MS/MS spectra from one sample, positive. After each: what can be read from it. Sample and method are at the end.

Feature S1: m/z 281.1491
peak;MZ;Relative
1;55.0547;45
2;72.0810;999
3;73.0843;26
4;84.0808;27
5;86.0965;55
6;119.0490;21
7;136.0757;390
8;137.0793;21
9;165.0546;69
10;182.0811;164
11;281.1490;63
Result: Neutral formula C14H20N2O4 ([M+H]+); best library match Val-Tyr, SMILES c1cc(O)ccc1CC(NC(=O)C(N)C(C)C)C(=O)O. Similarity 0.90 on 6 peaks. Elutes at 0.6 min.
Peak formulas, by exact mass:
- 55.0547 C4H7+
- 72.0810 C4H10N+ valine immonium
- 119.0490 C8H7O+
- 136.0757 C8H10NO+ tyrosine immonium
- 165.0546 C9H9O3+ (*C(Cc1ccc(O)cc1)C(=O)O)
- 182.0811 C9H12NO3+ (*NC(Cc1ccc(O)cc1)C(=O)O)
- 281.1490 C14H21N2O4+ (precursor)

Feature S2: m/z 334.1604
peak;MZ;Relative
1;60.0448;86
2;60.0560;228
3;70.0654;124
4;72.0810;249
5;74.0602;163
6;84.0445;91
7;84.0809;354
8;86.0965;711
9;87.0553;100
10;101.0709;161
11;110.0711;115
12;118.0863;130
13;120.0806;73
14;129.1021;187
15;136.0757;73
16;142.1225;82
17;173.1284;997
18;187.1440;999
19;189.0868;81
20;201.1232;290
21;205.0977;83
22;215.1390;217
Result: Ion C13H24N3O7+, likely [M+H]+ of C13H23N3O7; structure open. Elutes at 0.5 min.
Peak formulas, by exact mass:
- 60.0448 C2H6NO+
- 70.0654 C4H8N+
- 72.0810 C4H10N+
- 74.0602 C3H8NO+
- 84.0445 C4H6NO+
- 84.0809 C5H10N+
- 86.0965 C5H12N+
- 87.0553 C3H7N2O+
- 101.0709 C4H9N2O+
- 110.0711 C5H8N3+
- 118.0863 C5H12NO2+
- 120.0806 C8H10N+
- 129.1021 C6H13N2O+
- 136.0757 C8H10NO+
- 142.1225 C8H16NO+
- 173.1284 C8H17N2O2+
- 187.1440 C9H19N2O2+
- 189.0868 C7H13N2O4+
- 201.1232 C9H17N2O3+
- 205.0977 C11H13N2O2+
- 215.1390 C10H19N2O3+

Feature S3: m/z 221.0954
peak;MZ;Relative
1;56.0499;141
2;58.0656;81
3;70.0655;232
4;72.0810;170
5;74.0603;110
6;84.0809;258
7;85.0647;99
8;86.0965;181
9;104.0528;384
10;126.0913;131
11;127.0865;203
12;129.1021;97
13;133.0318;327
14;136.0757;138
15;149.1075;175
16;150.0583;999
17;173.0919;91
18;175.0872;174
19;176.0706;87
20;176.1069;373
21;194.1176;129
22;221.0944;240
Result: Ion C8H17N2O3S+, likely [M+H]+ of C8H16N2O3S; structure open. Elutes at 0.4 min.
Structure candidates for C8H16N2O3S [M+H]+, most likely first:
- Alanyl-methionine, CSCCC(NC(=O)C(C)N)C(=O)O (0.30)
- other (0.70)
Peak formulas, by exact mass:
- 56.0499 C3H6N+
- 58.0656 C3H8N+
- 70.0655 C4H8N+
- 72.0810 C4H10N+
- 74.0603 C3H8NO+
- 84.0809 C5H10N+
- 85.0647 C5H9O+
- 86.0965 C5H12N+
- 104.0528 C4H10NS+
- 126.0913 C7H12NO+
- 127.0865 C6H11N2O+
- 129.1021 C6H13N2O+
- 133.0318 C5H9O2S+
- 136.0757 C8H10NO+
- 150.0583 C5H12NO2S+
- 173.0919 C7H13N2O3+
- 221.0944 C8H17N2O3S+ (precursor)

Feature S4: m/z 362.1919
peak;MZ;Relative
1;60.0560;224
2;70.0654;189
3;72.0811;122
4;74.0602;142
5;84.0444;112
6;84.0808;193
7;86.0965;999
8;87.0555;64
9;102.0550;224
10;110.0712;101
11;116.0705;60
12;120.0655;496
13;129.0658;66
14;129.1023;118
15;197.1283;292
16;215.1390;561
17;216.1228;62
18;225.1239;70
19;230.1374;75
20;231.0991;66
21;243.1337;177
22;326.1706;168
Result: Ion C15H28N3O7+, likely [M+H]+ of C15H27N3O7; structure open. Class: Polypeptides. Elutes at 0.6 min.
Structure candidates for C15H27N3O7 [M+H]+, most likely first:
- Ile-Glu-Thr, CCC(C)C(N)C(=O)NC(CCC(=O)O)C(=O)NC(C(=O)O)C(C)O (0.25)
- Leu-Glu-Thr, CC(C)CC(N)C(=O)NC(CCC(=O)O)C(=O)NC(C(=O)O)C(C)O (0.05)
- other (0.70)
Peak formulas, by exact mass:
- 70.0654 C4H8N+
- 72.0811 C4H10N+
- 74.0602 C3H8NO+
- 84.0444 C4H6NO+
- 84.0808 C5H10N+
- 86.0965 C5H12N+
- 87.0555 C3H7N2O+
- 102.0550 C4H8NO2+
- 110.0712 C5H8N3+
- 116.0705 C5H10NO2+
- 120.0655 C4H10NO3+
- 129.0658 C5H9N2O2+
- 129.1023 C6H13N2O+
- 197.1283 C10H17N2O2+
- 215.1390 C10H19N2O3+
- 216.1228 C10H18NO4+
- 225.1239 C11H17N2O3+
- 243.1337 C11H19N2O4+
- 326.1706 C15H24N3O5+

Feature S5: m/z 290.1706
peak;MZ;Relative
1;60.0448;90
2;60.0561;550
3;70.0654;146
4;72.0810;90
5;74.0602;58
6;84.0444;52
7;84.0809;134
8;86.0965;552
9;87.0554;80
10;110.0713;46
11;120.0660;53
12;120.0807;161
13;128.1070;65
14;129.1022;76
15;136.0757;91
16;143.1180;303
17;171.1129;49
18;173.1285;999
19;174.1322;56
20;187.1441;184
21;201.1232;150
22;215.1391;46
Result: Ion C12H24N3O5+, likely [M+H]+ of C12H23N3O5; structure open. Elutes at 0.5 min.
Structure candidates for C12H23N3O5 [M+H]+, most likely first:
- Gly-Thr-Ile, CCC(C)C(NC(=O)C(NC(=O)CN)C(C)O)C(=O)O (0.08)
- Ser-Ala-Ile, CCC(C)C(NC(=O)C(C)NC(=O)C(N)CO)C(=O)O (0.04)
- Gly-Ile-Thr, CCC(C)C(NC(=O)CN)C(=O)NC(C(=O)O)C(C)O (0.04)
- other (0.84)
Peak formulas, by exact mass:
- 60.0448 C2H6NO+
- 70.0654 C4H8N+
- 72.0810 C4H10N+
- 74.0602 C3H8NO+
- 84.0444 C4H6NO+
- 84.0809 C5H10N+
- 86.0965 C5H12N+
- 87.0554 C3H7N2O+
- 110.0713 C5H8N3+
- 120.0660 C4H10NO3+
- 120.0807 C8H10N+
- 128.1070 C7H14NO+
- 129.1022 C6H13N2O+
- 136.0757 C8H10NO+
- 143.1180 C7H15N2O+
- 171.1129 C8H15N2O2+
- 173.1285 C8H17N2O2+
- 187.1441 C9H19N2O2+
- 201.1232 C9H17N2O3+
- 215.1391 C10H19N2O3+

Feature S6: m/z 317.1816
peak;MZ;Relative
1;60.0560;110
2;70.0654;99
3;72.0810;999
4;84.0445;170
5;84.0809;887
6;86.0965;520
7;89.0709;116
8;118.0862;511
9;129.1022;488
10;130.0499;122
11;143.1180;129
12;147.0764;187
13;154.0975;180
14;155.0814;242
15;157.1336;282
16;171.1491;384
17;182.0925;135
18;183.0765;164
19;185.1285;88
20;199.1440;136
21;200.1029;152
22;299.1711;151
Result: Ion C13H25N4O5+, likely [M+H]+ of C13H24N4O5; structure open. Elutes at 0.5 min.
Peak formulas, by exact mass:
- 70.0654 C4H8N+
- 72.0810 C4H10N+
- 84.0445 C4H6NO+
- 84.0809 C5H10N+
- 86.0965 C5H12N+
- 89.0709 C3H9N2O+
- 118.0862 C5H12NO2+
- 129.1022 C6H13N2O+
- 130.0499 C5H8NO3+
- 143.1180 C7H15N2O+
- 147.0764 C5H11N2O3+
- 154.0975 C7H12N3O+
- 155.0814 C7H11N2O2+
- 157.1336 C8H17N2O+
- 171.1491 C9H19N2O+
- 182.0925 C8H12N3O2+
- 183.0765 C8H11N2O3+
- 185.1285 C9H17N2O2+
- 199.1440 C10H19N2O2+
- 200.1029 C8H14N3O3+
- 299.1711 C13H23N4O4+

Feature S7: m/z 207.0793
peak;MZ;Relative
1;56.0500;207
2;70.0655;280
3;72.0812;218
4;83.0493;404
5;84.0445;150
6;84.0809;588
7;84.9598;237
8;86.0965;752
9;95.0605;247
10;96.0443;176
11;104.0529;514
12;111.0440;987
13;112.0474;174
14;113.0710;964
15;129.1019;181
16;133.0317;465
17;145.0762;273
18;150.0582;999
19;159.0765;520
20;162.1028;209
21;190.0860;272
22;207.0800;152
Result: [M+H]+ of C7H14N2O3S. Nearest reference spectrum Glycyl-dl-methionine, CSCCC(NC(=O)CN)C(=O)O; the fit is partial, so an isomer is as likely. Compound class: Carboxylic acids and derivatives. Elutes at 0.4 min.
Peak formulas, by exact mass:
- 56.0500 C3H6N+
- 70.0655 C4H8N+
- 72.0812 C4H10N+
- 83.0493 C5H7O+
- 84.0445 C4H6NO+
- 84.0809 C5H10N+
- 86.0965 C5H12N+
- 95.0605 C5H7N2+
- 96.0443 C5H6NO+
- 104.0529 C4H10NS+
- 111.0440 C6H7O2+
- 113.0710 C5H9N2O+
- 129.1019 C6H13N2O+
- 133.0317 C5H9O2S+
- 150.0582 C5H12NO2S+
- 159.0765 C6H11N2O3+
- 207.0800 C7H15N2O3S+ (precursor)

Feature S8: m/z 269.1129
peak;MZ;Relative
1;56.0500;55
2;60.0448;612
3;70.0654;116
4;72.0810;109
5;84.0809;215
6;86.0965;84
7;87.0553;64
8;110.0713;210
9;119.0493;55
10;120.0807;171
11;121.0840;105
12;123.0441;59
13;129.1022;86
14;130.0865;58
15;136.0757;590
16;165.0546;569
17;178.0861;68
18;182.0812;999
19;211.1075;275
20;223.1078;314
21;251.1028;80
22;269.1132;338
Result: C12H16N2O5, [M+H]+: Ser-Tyr or an isomer (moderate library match). C(c1ccc(O)cc1)C(NC(=O)C(N)CO)C(=O)O. Compound class: Carboxylic acids and derivatives. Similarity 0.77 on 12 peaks. Elutes at 0.5 min.
Peak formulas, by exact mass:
- 60.0448 C2H6NO+
- 87.0553 C3H7N2O+
- 119.0493 C8H7O+
- 123.0441 C7H7O2+
- 136.0757 C8H10NO+
- 165.0546 C9H9O3+
- 178.0861 C10H12NO2+
- 182.0812 C9H12NO3+
- 223.1078 C11H15N2O3+
- 251.1028 C12H15N2O4+
- 269.1132 C12H17N2O5+ (precursor)

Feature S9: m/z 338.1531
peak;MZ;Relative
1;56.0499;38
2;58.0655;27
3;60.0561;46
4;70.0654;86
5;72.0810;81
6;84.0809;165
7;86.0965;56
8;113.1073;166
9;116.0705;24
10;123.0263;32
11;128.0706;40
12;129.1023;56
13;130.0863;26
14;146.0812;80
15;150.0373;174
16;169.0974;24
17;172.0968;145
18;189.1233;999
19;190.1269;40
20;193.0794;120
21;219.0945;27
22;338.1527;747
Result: Ion C16H24N3O3S+, likely [M+H]+ of C16H23N3O3S; structure open. Elutes at 0.5 min.
Peak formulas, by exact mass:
- 70.0654 C4H8N+
- 72.0810 C4H10N+
- 84.0809 C5H10N+
- 86.0965 C5H12N+
- 113.1073 C6H13N2+
- 128.0706 C6H10NO2+
- 129.1023 C6H13N2O+
- 146.0812 C6H12NO3+
- 150.0373 C8H8NS+
- 172.0968 C8H14NO3+
- 189.1233 C8H17N2O3+
- 193.0794 C10H13N2S+
- 338.1527 C16H24N3O3S+ (precursor)

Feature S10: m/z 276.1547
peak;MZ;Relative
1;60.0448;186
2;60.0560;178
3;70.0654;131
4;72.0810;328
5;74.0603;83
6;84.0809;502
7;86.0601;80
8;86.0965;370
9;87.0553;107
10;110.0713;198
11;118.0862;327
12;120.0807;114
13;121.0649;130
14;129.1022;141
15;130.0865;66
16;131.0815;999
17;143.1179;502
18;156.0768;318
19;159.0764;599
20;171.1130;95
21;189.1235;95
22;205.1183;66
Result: Ion C11H22N3O5+, likely [M+H]+ of C11H21N3O5; structure open. Elutes at 0.4 min.
Structure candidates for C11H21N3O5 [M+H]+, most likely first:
- Gly-Leu-Ser, CC(C)CC(NC(=O)CN)C(=O)NC(CO)C(=O)O (0.15)
- other (0.85)
Peak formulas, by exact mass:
- 60.0448 C2H6NO+
- 70.0654 C4H8N+
- 72.0810 C4H10N+
- 74.0603 C3H8NO+
- 84.0809 C5H10N+
- 86.0601 C4H8NO+
- 86.0965 C5H12N+
- 87.0553 C3H7N2O+
- 110.0713 C5H8N3+
- 118.0862 C5H12NO2+
- 120.0807 C8H10N+
- 121.0649 C8H9O+
- 129.1022 C6H13N2O+
- 130.0865 C6H12NO2+
- 131.0815 C5H11N2O2+
- 143.1179 C7H15N2O+
- 156.0768 C6H10N3O2+
- 159.0764 C6H11N2O3+
- 171.1130 C8H15N2O2+
- 189.1235 C8H17N2O3+
- 205.1183 C8H17N2O4+

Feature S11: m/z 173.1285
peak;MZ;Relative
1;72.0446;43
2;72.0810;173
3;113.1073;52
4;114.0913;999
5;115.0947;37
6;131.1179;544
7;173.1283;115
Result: C8H16N2O2, seen as [M+H]+. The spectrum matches N-(4-acetamidobutyl)acetamide, CC(=O)NCCCCNC(C)=O (MSI level 2). Co-elutes with S5, which gives this ion as a fragment: possibly formed in the source. Elutes at 0.5 min.
Peak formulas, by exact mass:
- 72.0446 C3H6NO+
- 72.0810 C4H10N+
- 113.1073 C6H13N2+
- 114.0913 C6H12NO+ (*CCCCNC(C)=O)
- 131.1179 C6H15N2O+
- 173.1283 C8H17N2O2+ (precursor)

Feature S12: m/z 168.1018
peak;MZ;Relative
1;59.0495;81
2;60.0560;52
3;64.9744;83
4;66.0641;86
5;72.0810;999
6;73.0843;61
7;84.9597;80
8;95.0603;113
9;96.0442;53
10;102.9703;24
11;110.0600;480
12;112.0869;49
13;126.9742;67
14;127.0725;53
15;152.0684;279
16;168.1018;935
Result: Ion formula C9H14NO2+; adduct and structure open. Elutes at 0.3 min.
Peak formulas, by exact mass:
- 59.0495 C3H7O+
- 72.0810 C4H10N+
- 96.0442 C5H6NO+
- 110.0600 C6H8NO+
- 168.1018 C9H14NO2+ (precursor)

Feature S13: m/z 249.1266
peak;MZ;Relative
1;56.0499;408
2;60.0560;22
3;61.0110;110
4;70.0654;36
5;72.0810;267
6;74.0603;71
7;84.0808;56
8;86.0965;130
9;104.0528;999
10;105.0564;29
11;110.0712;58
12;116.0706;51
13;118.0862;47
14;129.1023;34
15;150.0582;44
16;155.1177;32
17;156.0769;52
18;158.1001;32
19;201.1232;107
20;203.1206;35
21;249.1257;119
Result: C10H20N2O3S, seen as [M+H]+. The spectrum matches met-val, CSCCC(N)C(=O)NC(C(=O)O)C(C)C (MSI level 2). Elutes at 0.6 min.
Peak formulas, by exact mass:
- 56.0499 C3H6N+
- 61.0110 C2H5S+
- 70.0654 C4H8N+
- 72.0810 C4H10N+ valine immonium
- 74.0603 C3H8NO+
- 84.0808 C5H10N+
- 86.0965 C5H12N+
- 104.0528 C4H10NS+ (*C(N)CCSC)
- 116.0706 C5H10NO2+ (*NC(C(=O)O)C(C)C)
- 118.0862 C5H12NO2+ (*NC(C(=O)O)C(C)C)
- 129.1023 C6H13N2O+
- 155.1177 C8H15N2O+
- 158.1001 C8H16NS+
- 201.1232 C9H17N2O3+
- 203.1206 C9H19N2OS+
- 249.1257 C10H21N2O3S+ (precursor)

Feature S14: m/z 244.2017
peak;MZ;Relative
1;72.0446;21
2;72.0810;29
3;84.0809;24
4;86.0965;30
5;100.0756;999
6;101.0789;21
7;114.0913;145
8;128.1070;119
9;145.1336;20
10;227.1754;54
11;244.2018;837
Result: Ion C12H26N3O2+, likely [M+H]+ of C12H25N3O2; structure open. Class: Carboxylic acids and derivatives. Elutes at 0.4 min.
Structure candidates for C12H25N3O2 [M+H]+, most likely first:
- CCC(=O)NCCCCNCCCNC(C)=O (in silico) (0.17)
- CCC(=O)NCCCNCCCCNC(C)=O (in silico) (0.04)
- other (0.79)
Peak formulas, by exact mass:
- 100.0756 C5H10NO+
- 114.0913 C6H12NO+
- 128.1070 C7H14NO+
- 227.1754 C12H23N2O2+
- 244.2018 C12H26N3O2+ (precursor)

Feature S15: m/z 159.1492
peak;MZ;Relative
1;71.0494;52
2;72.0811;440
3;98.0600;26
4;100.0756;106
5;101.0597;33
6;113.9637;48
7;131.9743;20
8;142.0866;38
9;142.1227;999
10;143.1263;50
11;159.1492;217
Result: Ion C8H19N2O+, likely [M+H]+ of C8H18N2O; structure open. Class: Carboximidic acids and derivatives. Elutes at 0.4 min.
Structure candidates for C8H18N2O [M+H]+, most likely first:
- CCC=C(O)NCCCCN (in silico) (0.12)
- other (0.88)
Peak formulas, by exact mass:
- 71.0494 C4H7O+
- 72.0811 C4H10N+
- 100.0756 C5H10NO+
- 142.1227 C8H16NO+
- 159.1492 C8H19N2O+ (precursor)

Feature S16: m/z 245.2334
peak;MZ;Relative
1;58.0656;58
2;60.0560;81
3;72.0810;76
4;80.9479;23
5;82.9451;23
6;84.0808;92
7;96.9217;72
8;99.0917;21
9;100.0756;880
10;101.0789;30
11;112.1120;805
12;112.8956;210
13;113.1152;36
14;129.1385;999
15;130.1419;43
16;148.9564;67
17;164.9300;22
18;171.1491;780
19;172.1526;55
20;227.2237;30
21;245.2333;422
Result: Level 2: N1-acetylspermine | C12H28N4O | [M+H]+ | CC(=O)NCCCNCCCCNCCCN. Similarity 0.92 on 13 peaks. Elutes at 0.3 min.
Peak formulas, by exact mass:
- 58.0656 C3H8N+
- 72.0810 C4H10N+
- 84.0808 C5H10N+
- 99.0917 C5H11N2+
- 100.0756 C5H10NO+ (*CCCNC(C)=O)
- 112.1120 C7H14N+
- 129.1385 C7H17N2+ (*CCCCNCCCN)
- 171.1491 C9H19N2O+ (*CCCCNCCCNC(C)=O)
- 227.2237 C12H27N4+
- 245.2333 C12H29N4O+ (precursor)

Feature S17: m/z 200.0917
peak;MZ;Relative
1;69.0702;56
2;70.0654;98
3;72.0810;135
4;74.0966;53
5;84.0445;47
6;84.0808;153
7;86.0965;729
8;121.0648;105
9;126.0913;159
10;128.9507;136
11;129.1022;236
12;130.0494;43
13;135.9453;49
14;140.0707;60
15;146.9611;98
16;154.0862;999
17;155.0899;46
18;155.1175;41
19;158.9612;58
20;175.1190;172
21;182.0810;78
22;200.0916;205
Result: Ion formula C9H14NO4+; adduct and structure open. Elutes at 0.6 min.
Peak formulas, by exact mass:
- 69.0702 C5H9+
- 70.0654 C4H8N+
- 72.0810 C4H10N+
- 84.0445 C4H6NO+
- 84.0808 C5H10N+
- 86.0965 C5H12N+
- 121.0648 C8H9O+
- 126.0913 C7H12NO+
- 130.0494 C5H8NO3+
- 140.0707 C7H10NO2+
- 154.0862 C8H12NO2+
- 182.0810 C9H12NO3+
- 200.0916 C9H14NO4+ (precursor)

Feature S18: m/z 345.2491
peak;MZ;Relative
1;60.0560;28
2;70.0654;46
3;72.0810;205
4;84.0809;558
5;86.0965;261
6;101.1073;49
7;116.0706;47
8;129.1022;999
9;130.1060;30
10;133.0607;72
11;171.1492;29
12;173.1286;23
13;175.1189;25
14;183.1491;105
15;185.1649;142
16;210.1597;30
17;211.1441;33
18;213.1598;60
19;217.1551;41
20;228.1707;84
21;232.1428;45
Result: Ion C16H33N4O4+, likely [M+H]+ of C16H32N4O4; structure open. Class: Polypeptides. Elutes at 0.4 min.
Structure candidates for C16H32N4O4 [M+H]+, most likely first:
- Lys-Val-Val, CC(C)C(NC(=O)C(NC(=O)C(N)CCCCN)C(C)C)C(=O)O (0.44)
- other (0.56)
Peak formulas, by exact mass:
- 70.0654 C4H8N+
- 72.0810 C4H10N+
- 84.0809 C5H10N+
- 86.0965 C5H12N+
- 101.1073 C5H13N2+
- 116.0706 C5H10NO2+
- 129.1022 C6H13N2O+
- 133.0607 C4H9N2O3+
- 183.1491 C10H19N2O+
- 185.1649 C10H21N2O+
- 213.1598 C11H21N2O2+
- 217.1551 C10H21N2O3+
- 228.1707 C11H22N3O2+

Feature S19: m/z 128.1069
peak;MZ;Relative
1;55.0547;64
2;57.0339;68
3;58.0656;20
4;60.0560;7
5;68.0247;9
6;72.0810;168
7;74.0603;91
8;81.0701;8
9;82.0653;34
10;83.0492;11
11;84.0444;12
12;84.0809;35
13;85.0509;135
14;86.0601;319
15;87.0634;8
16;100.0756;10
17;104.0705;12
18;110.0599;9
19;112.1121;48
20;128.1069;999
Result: Ion formula C7H14NO+; adduct and structure open. Elutes at 0.4 min.
Peak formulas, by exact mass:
- 55.0547 C4H7+
- 57.0339 C3H5O+
- 58.0656 C3H8N+
- 72.0810 C4H10N+
- 74.0603 C3H8NO+
- 82.0653 C5H8N+
- 84.0809 C5H10N+
- 86.0601 C4H8NO+
- 128.1069 C7H14NO+ (precursor)

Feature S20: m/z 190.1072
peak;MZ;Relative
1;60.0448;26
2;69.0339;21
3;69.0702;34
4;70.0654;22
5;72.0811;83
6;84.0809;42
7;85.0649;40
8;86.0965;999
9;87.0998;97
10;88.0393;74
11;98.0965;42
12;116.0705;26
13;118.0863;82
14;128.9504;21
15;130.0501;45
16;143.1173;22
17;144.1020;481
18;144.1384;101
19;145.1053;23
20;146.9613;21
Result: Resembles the [M+H]+ spectrum of Gly-Ile (CCC(C)C(NC(=O)CN)C(=O)O, m/z 189.1234); the precursor differs by +O -HN. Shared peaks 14, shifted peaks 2. Likely C8H15NO4, observed as [M+H]+. The link is tentative. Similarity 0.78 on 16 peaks. Elutes at 0.4 min.
Peak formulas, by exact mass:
- 60.0448 C2H6NO+
- 69.0702 C5H9+
- 70.0654 C4H8N+
- 72.0811 C4H10N+
- 84.0809 C5H10N+
- 85.0649 C5H9O+
- 86.0965 C5H12N+
- 88.0393 C3H6NO2+
- 116.0705 C5H10NO2+
- 118.0863 C5H12NO2+
- 130.0501 C5H8NO3+
- 144.1020 C7H14NO2+

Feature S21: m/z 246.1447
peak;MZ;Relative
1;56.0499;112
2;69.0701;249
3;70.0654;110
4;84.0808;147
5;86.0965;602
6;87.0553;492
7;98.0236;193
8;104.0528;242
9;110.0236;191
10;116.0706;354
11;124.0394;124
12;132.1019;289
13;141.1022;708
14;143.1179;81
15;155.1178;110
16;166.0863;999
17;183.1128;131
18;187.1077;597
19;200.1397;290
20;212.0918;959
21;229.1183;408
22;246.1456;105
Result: Ion C10H20N3O4+, likely [M+H]+ of C10H19N3O4; structure open. Elutes at 0.5 min.
Structure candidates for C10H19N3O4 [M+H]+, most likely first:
- Asparaginyl-Isoleucine, CCC(C)C(NC(=O)C(N)CC(N)=O)C(=O)O (0.18)
- Asn-Leu, CC(C)CC(NC(=O)C(N)CC(N)=O)C(=O)O (0.04)
- other (0.78)
Peak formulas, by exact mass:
- 56.0499 C3H6N+
- 69.0701 C5H9+
- 70.0654 C4H8N+
- 84.0808 C5H10N+
- 86.0965 C5H12N+
- 87.0553 C3H7N2O+
- 98.0236 C4H4NO2+
- 110.0236 C5H4NO2+
- 116.0706 C5H10NO2+
- 124.0394 C6H6NO2+
- 132.1019 C6H14NO2+
- 141.1022 C7H13N2O+
- 143.1179 C7H15N2O+
- 155.1178 C8H15N2O+
- 166.0863 C9H12NO2+
- 183.1128 C9H15N2O2+
- 187.1077 C8H15N2O3+
- 200.1397 C9H18N3O2+
- 229.1183 C10H17N2O4+
- 246.1456 C10H20N3O4+ (precursor)

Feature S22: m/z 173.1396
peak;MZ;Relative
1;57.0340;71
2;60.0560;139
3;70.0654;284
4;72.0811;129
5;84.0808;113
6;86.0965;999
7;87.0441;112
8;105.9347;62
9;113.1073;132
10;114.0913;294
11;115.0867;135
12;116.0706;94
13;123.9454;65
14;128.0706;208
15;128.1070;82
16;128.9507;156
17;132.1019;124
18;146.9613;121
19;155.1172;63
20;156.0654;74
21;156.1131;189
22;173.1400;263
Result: Ion C7H17N4O+, likely [M+H]+ of C7H16N4O; structure open. Elutes at 0.4 min.
Peak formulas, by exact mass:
- 57.0340 C3H5O+
- 70.0654 C4H8N+
- 72.0811 C4H10N+
- 84.0808 C5H10N+
- 86.0965 C5H12N+
- 113.1073 C6H13N2+
- 114.0913 C6H12NO+
- 115.0867 C5H11N2O+
- 156.1131 C7H14N3O+
- 173.1400 C7H17N4O+ (precursor)

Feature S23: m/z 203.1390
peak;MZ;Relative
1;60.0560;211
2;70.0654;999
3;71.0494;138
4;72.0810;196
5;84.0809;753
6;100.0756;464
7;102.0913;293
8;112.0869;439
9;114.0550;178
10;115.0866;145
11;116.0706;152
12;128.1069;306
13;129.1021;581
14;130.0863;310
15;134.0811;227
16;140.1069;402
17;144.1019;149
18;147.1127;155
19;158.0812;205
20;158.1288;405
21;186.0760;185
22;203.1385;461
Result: Ion formula C9H19N2O3+; adduct and structure open. Class: Carboxylic acids and derivatives. Elutes at 0.4 min.
Peak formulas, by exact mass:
- 70.0654 C4H8N+
- 71.0494 C4H7O+
- 72.0810 C4H10N+
- 84.0809 C5H10N+
- 100.0756 C5H10NO+
- 102.0913 C5H12NO+
- 114.0550 C5H8NO2+
- 115.0866 C5H11N2O+
- 116.0706 C5H10NO2+
- 128.1069 C7H14NO+
- 129.1021 C6H13N2O+
- 130.0863 C6H12NO2+
- 134.0811 C5H12NO3+
- 140.1069 C8H14NO+
- 144.1019 C7H14NO2+
- 147.1127 C6H15N2O2+
- 158.0812 C7H12NO3+
- 203.1385 C9H19N2O3+ (precursor)

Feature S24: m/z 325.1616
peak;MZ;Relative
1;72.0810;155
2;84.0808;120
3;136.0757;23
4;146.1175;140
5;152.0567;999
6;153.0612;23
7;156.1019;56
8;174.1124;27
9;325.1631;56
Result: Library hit: Valacyclovir; C13H20N6O4; [M+H]+; CC(C)C(N)C(=O)OCCOCn1cnc2c(O)nc(=N)[nH]c21. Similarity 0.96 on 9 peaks. Elutes at 0.5 min.
Peak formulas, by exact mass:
- 72.0810 C4H10N+ valine immonium
- 84.0808 C5H10N+
- 146.1175 C7H16NO2+ (*CCOC(=O)C(N)C(C)C)
- 152.0567 C5H6N5O+ (*n1cnc2c(O)nc(=N)[nH]c21)
- 156.1019 C8H14NO2+
- 174.1124 C8H16NO3+ (*COCCOC(=O)C(N)C(C)C)
- 325.1631 C13H21N6O4+ (precursor)

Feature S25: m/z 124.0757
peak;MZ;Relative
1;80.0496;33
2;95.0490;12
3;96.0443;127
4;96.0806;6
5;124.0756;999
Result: Ion C7H10NO+, likely [M+H]+ of C7H9NO; structure open. Elutes at 0.4 min.
Structure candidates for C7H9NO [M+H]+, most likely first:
- 1-Ethyl-1H-pyrrole-2-carbaldehyde, CCn1cccc1C=O (0.11)
- other (0.89)
Peak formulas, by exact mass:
- 80.0496 C5H6N+
- 95.0490 C6H7O+
- 96.0443 C5H6NO+
- 96.0806 C6H10N+
- 124.0756 C7H10NO+ (precursor)

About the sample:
Organism: Homo sapiens
MS platform: Q Exactive
Method: C18 RP UHPLC positive, Q Exactive
Material: stool
Treatment: stored dry (no buffer)
Project: Neurogerm Core buffer-stored samples.
Keywords: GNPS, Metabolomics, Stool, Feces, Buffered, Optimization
